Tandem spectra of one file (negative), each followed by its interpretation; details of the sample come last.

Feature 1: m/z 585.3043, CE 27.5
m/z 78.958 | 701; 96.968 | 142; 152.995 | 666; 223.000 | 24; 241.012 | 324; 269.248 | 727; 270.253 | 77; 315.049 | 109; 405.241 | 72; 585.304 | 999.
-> Level 3: LPI 17:0 | C26H51O12P | [M-H]-.
Fragment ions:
585.304 C26H50O12P- precursor
405.241 C20H38O6P-
315.049 C9H16O10P-
269.248 C17H33O2-
241.012 C6H10O8P-
152.995 C3H6O5P-

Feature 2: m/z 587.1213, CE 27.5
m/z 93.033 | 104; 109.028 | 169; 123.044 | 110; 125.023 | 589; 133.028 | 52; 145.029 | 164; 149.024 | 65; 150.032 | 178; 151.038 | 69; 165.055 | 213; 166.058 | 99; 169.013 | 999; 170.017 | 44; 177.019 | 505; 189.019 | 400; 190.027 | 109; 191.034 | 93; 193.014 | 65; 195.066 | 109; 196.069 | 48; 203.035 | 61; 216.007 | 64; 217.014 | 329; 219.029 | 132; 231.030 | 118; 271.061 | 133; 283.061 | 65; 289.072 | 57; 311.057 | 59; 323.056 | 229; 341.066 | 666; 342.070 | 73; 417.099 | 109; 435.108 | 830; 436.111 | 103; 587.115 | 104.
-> Ion C31H23O12-, likely [M-H]- of C31H24O12; structure open. Confidence 0.94.
Fragment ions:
587.115 C31H23O12- precursor
435.108 C24H19O8-
417.099 C24H17O7-
341.066 C18H13O7-
323.056 C18H11O6-
311.057 C17H11O6-
289.072 C15H13O6-
283.061 C16H11O5-
271.061 C15H11O5-
231.030 C12H7O5-
219.029 C11H7O5-
203.035 C11H7O4-
195.066 C10H11O4-
193.014 C9H5O5-
191.034 C10H7O4-
190.027 C10H6O4-•
177.019 C9H5O4-
169.013 C7H5O5-
165.055 C9H9O3-
150.032 C8H6O3-•
149.024 C8H5O3-
145.029 C9H5O2-

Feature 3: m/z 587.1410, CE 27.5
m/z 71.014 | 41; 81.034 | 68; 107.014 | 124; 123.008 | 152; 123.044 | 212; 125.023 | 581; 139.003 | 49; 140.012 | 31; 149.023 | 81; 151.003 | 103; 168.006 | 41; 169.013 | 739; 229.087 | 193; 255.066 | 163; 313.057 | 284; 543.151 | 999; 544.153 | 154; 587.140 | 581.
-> Composition C28H27O14-; not identified further. Confidence 0.97.
Fragment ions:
587.140 C28H27O14- precursor
543.151 C27H27O12-
313.057 C13H13O9-
255.066 C15H11O4-
229.087 C14H13O3-
169.013 C7H5O5-
81.034 C5H5O-
71.014 C3H3O2-
Candidates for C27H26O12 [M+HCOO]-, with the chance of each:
Resveratrol 4'-(6-galloylglucoside), O=C(OCC1OC(Oc2ccc(C=Cc3cc(O)cc(O)c3)cc2)C(O)C(O)C1O)c1cc(O)c(O)c(O)c1: 0.27
other: 0.73

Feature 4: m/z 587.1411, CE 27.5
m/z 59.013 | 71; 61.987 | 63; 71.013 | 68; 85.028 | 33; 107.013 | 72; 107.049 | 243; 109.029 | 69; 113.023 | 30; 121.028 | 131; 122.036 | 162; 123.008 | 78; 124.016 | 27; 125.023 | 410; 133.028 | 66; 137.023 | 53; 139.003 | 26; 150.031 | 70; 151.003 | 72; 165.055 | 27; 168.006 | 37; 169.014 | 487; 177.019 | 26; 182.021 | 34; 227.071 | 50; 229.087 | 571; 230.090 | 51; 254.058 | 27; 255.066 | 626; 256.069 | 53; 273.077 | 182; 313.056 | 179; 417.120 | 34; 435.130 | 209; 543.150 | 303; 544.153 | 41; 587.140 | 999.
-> Composition C28H27O14-; not identified further. Confidence 1.00.
Fragment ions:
587.140 C28H27O14- precursor
543.150 C27H27O12-
435.130 C21H23O10-
417.120 C21H21O9-
313.056 C13H13O9-
273.077 C15H13O5-
255.066 C15H11O4-
229.087 C14H13O3-
227.071 C14H11O3-
177.019 C9H5O4-
169.014 C7H5O5-
165.055 C9H9O3-
109.029 C6H5O2-

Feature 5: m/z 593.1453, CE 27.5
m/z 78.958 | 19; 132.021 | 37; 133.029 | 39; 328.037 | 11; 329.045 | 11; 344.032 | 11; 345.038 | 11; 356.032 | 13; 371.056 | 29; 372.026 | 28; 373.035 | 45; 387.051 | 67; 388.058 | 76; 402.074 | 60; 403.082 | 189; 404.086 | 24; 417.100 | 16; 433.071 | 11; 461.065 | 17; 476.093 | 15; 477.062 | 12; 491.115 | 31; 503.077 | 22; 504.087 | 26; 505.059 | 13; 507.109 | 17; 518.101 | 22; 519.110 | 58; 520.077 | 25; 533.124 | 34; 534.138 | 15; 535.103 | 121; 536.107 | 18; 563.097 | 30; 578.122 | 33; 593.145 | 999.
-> Composition C34H25O10-; not identified further. Confidence 0.99.
Fragment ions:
593.145 C34H25O10- precursor
578.122 C33H22O10-•
535.103 C31H19O9-
533.124 C32H21O8-
519.110 C31H19O8-
518.101 C31H18O8-•
507.109 C30H19O8-
491.115 C30H19O7-
403.082 C23H15O7-
402.074 C23H14O7-•
388.058 C22H12O7-•

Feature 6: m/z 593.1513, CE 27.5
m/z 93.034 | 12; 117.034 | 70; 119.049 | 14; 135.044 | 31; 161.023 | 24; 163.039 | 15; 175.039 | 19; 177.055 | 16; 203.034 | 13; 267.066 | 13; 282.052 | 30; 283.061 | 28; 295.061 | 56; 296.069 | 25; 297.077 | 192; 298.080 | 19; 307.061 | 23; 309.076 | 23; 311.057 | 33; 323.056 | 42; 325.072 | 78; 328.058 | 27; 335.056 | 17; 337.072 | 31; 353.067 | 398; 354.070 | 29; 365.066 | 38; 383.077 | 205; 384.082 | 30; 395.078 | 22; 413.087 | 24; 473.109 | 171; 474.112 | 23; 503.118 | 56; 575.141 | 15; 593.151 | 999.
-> [M-H]- of Vicenin 2 (C27H30O15); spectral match. O=c1cc(-c2ccc(O)cc2)oc2c(C3OC(CO)C(O)C(O)C3O)c(O)c(C3OC(CO)C(O)C(O)C3O)c(O)c12. Compound class: Phenylpropanoids and polyketides > Flavonoids. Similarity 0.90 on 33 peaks.
Fragment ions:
593.151 C27H29O15- precursor
473.109 C23H21O11-
413.087 C21H17O9-
395.078 C21H15O8-
383.077 C20H15O8-
365.066 C20H13O7-
353.067 C19H13O7-
337.072 C19H13O6-
335.056 C19H11O6-
325.072 C18H13O6-
323.056 C18H11O6-
311.057 C17H11O6-
309.076 C18H13O5-
307.061 C18H11O5-
297.077 C17H13O5-
295.061 C17H11O5-
283.061 C16H11O5-
203.034 C11H7O4-
177.055 C10H9O3-

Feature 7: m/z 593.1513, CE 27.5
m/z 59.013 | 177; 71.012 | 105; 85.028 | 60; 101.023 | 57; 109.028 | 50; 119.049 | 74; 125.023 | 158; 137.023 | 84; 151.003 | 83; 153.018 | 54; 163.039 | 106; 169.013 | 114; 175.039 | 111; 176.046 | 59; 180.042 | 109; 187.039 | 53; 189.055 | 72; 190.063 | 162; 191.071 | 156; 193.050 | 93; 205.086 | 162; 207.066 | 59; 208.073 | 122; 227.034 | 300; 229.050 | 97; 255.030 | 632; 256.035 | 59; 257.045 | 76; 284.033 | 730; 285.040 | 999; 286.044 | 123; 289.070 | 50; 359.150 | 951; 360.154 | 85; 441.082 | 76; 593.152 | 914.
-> [M-H]- of C27H30O15: kaempferol-3-O-rutinoside, CC1OC(OCC2OC(Oc3c(-c4ccc(O)cc4)oc4cc(O)cc(O)c4c3=O)C(O)C(O)C2O)C(O)C(O)C1O, or an isomer much like it. Confidence 0.94.
Fragment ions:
593.152 C27H29O15- precursor
441.082 C22H17O10-
359.150 C20H23O6-
285.040 C15H9O6-
284.033 C15H8O6-•
257.045 C14H9O5-
229.050 C13H9O4-
227.034 C13H7O4-
208.073 C11H12O4-•
207.066 C11H11O4-
205.086 C12H13O3-
191.071 C11H11O3-
190.063 C11H10O3-•
187.039 C11H7O3-
180.042 C9H8O4-•
175.039 C10H7O3-
169.013 C7H5O5-
163.039 C9H7O3-
Candidates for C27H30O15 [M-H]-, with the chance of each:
kaempferol-3-O-rutinoside, CC1OC(OCC2OC(Oc3c(-c4ccc(O)cc4)oc4cc(O)cc(O)c4c3=O)C(O)C(O)C2O)C(O)C(O)C1O: 0.46
Kaempferol-7-O-neohesperidoside, CC1OC(OC2C(Oc3c(-c4ccc(O)cc4)oc4cc(O)cc(O)c4c3=O)OC(CO)C(O)C2O)C(O)C(O)C1O: 0.07
Kaempferol-3-O-glucoside-3''-rhamnoside, CC1OC(OC2C(O)C(CO)OC(Oc3c(-c4ccc(O)cc4)oc4cc(O)cc(O)c4c3=O)C2O)C(O)C(O)C1O: 0.06
kaempfenol-3-rham(4)-gluc, CC1OC(OC2C(CO)OC(Oc3c(-c4ccc(O)cc4)oc4cc(O)cc(O)c4c3=O)C(O)C2O)C(O)C(O)C1O: 0.04
Kaempferol-3-O-glucosyl(1-2)rhamnoside, CC1OC(Oc2c(-c3ccc(O)cc3)oc3cc(O)cc(O)c3c2=O)C(OC2OC(CO)C(O)C(O)C2O)C(O)C1O: 0.04
other: 0.33

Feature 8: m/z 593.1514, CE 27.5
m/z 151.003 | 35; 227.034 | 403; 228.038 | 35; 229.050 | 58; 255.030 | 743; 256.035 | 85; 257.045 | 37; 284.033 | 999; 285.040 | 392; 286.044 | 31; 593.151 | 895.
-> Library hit: kaempferol-3-O-rutinoside; C27H30O15; [M-H]-; CC1OC(OCC2OC(Oc3c(-c4ccc(O)cc4)oc4cc(O)cc(O)c4c3=O)C(O)C(O)C2O)C(O)C(O)C1O. Ambiguous: Kaempferol-3-O-glucosyl(1-2)rhamnoside (CC1OC(Oc2c(-c3ccc(O)cc3)oc3cc(O)cc(O)c3c2=O)C(OC2OC(CO)C(O)C(O)C2O)C(O)C1O) fits too.
Fragment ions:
593.151 C27H29O15- precursor
285.040 C15H9O6-
284.033 C15H8O6-•
257.045 C14H9O5-
229.050 C13H9O4-
227.034 C13H7O4-

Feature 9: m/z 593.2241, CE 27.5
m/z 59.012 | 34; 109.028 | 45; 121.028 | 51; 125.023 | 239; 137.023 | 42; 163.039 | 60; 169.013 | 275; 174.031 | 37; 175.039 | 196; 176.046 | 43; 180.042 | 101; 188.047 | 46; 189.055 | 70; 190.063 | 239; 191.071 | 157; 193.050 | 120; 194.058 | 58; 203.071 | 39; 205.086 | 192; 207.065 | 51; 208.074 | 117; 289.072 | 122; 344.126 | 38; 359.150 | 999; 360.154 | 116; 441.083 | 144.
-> Ion C29H37O13-, likely [M-H]- of C29H38O13; structure open. Confidence 0.95.
Fragment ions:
359.150 C20H23O6-
289.072 C15H13O6-
208.074 C11H12O4-•
207.065 C11H11O4-
205.086 C12H13O3-
193.050 C10H9O4-
191.071 C11H11O3-
190.063 C11H10O3-•
189.055 C11H9O3-
180.042 C9H8O4-•
175.039 C10H7O3-
169.013 C7H5O5-
163.039 C9H7O3-

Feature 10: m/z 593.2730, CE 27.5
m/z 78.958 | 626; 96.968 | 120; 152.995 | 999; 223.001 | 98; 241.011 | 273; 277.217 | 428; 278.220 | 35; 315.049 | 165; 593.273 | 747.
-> Fragments are those of a lysophosphatidylinositol. Mass fits LPI 18:3, C27H47O12P, as [M-H]-.
Fragment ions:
593.273 C27H46O12P- precursor
315.049 C9H16O10P-
277.217 C18H29O2-
241.011 C6H10O8P-
223.001 C6H8O7P-

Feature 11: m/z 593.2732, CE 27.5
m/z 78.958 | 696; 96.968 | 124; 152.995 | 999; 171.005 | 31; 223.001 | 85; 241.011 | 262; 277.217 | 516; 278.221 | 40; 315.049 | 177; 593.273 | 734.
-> LPI 18:3, C27H47O12P, [M-H]-; lysophosphatidylinositol by its class-specific fragments.
Fragment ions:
593.273 C27H46O12P- precursor
315.049 C9H16O10P-
277.217 C18H29O2-
241.011 C6H10O8P-
223.001 C6H8O7P-

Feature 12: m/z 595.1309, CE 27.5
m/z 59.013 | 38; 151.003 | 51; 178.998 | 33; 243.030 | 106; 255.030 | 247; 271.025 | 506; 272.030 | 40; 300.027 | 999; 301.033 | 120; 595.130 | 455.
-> Ion C26H27O16-, likely [M-H]- of C26H28O16; structure open. Likely class: Flavonoids. Confidence 0.99.
Fragment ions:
595.130 C26H27O16- precursor
300.027 C15H8O7-•
243.030 C13H7O5-
Candidates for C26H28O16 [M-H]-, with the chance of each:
Quercetin 3-sambubioside, O=c1c(OC2OC(CO)C(O)C(O)C2OC2OCC(O)C(O)C2O)c(-c2ccc(O)c(O)c2)oc2cc(O)cc(O)c12: 0.20
O=c1c(OC2OC(CO)C(O)C(O)C2OC2OC(CO)C(O)C2O)c(-c2ccc(O)c(O)c2)oc2cc(O)cc(O)c12: 0.10
O=c1c(OC2OC(CO)C(O)C2OC2OC(CO)C(O)C(O)C2O)c(-c2ccc(O)c(O)c2)oc2cc(O)cc(O)c12: 0.04
other: 0.66

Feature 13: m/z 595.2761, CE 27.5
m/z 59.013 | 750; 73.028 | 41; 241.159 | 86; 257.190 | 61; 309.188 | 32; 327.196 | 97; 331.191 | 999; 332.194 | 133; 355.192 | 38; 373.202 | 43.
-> Composition C30H43O12-; not identified further. Likely class: Prenol lipids. Confidence 0.99.
Fragment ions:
373.202 C22H29O5-
331.191 C20H27O4-
327.196 C21H27O3-
257.190 C18H25O-
241.159 C17H21O-

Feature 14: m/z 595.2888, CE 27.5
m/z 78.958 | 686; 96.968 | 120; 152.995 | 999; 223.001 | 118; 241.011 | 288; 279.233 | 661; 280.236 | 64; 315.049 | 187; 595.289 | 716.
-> Level 3: LPI 18:2 | C27H49O12P | [M-H]-.
Fragment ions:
595.289 C27H48O12P- precursor
315.049 C9H16O10P-
279.233 C18H31O2-
241.011 C6H10O8P-
223.001 C6H8O7P-

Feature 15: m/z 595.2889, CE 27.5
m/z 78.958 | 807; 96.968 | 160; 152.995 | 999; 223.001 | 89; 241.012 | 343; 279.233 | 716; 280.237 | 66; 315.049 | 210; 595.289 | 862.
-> [M-H]- of LPI 18:2, C27H49O12P (rule-based lipid annotation). Double-bond position and branching are not determined.
Fragment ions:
595.289 C27H48O12P- precursor
315.049 C9H16O10P-
279.233 C18H31O2-
241.012 C6H10O8P-
223.001 C6H8O7P-
152.995 C3H6O5P-

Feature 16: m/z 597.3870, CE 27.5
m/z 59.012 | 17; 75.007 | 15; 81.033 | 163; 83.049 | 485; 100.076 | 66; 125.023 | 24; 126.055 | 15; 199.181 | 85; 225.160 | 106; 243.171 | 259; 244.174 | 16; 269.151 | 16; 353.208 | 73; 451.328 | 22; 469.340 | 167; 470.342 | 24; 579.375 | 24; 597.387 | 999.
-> Ion C30H53N4O8-, likely [M-H]- of C30H54N4O8; structure open. Likely class: Fatty Acyls. Confidence 0.99.
Fragment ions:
597.387 C30H53N4O8- precursor
579.375 C30H51N4O7-
469.340 C24H45N4O5-
353.208 C18H29N2O5-
243.171 C12H23N2O3-
225.160 C12H21N2O2-
199.181 C11H23N2O-
81.033 C3H3N3-•
Candidates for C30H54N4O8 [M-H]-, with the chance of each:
O=C(O)CCCCC(=O)NCCCCCCNC(=O)CCCCC(=O)NCCCCCCNC(=O)CCCCC(=O)O (in silico): 0.16
O=C(O)CCCCCNC(=O)CCCCCNC(=O)CCCCCNC(=O)CCCCCNC(=O)CCCCC(=O)O: 0.07
other: 0.77

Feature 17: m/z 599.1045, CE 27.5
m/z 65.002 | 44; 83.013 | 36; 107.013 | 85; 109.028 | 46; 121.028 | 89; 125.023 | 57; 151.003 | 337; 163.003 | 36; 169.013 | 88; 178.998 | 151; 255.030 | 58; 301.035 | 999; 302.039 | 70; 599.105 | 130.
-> Neutral formula C28H24O15 ([M-H]-); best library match 2''-O-Galloylquercitrin, SMILES CC1OC(Oc2c(-c3ccc(O)c(O)c3)oc3cc(O)cc(O)c3c2=O)C(OC(=O)c2cc(O)c(O)c(O)c2)C(O)C1O. The spectrum does not separate it from 3''-Galloylquercitrin (CC1OC(Oc2c(-c3ccc(O)c(O)c3)oc3cc(O)cc(O)c3c2=O)C(O)C(OC(=O)c2cc(O)c(O)c(O)c2)C1O).
Fragment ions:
599.105 C28H23O15- precursor
301.035 C15H9O7-
169.013 C7H5O5-

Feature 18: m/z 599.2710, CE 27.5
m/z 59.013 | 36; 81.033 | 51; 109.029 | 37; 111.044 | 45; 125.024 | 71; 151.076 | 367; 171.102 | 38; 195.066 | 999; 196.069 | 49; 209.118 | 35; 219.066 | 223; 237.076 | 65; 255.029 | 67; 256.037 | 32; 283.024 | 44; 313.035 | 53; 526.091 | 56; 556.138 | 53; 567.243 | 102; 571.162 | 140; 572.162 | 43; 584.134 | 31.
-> Composition C29H43O13-; not identified further. Confidence 0.92.
Fragment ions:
313.035 C16H9O7-
237.076 C12H13O5-
219.066 C12H11O4-
195.066 C10H11O4-
151.076 C9H11O2-
125.024 C6H5O3-

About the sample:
Organism listed for the study: Indigofera bungeana
MS platform: Q Exactive
Dataset: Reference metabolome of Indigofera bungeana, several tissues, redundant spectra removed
